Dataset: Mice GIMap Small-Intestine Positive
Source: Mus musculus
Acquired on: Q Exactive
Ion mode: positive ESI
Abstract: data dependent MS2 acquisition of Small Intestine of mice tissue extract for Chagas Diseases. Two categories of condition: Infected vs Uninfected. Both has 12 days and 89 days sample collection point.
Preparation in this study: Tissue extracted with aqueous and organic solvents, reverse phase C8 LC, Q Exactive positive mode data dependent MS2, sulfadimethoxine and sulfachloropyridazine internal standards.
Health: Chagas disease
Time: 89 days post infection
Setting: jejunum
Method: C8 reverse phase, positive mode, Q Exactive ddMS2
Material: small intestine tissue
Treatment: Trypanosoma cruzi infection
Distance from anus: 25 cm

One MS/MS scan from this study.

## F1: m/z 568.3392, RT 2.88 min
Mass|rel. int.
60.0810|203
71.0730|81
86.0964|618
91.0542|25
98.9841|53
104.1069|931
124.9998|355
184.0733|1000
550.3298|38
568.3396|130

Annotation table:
F1 (568.3392): lysophosphatidylcholine; LPC 22:6; C30H50NO7P; [M+H]+.
Peak formulas, by exact mass: 60.0810 C3H10N+; 86.0964 C5H12N+; 98.9841 H4O4P+; 104.1069 C5H14NO+; 124.9998 C2H6O4P+; 184.0733 C5H15NO4P+; 568.3396 precursor
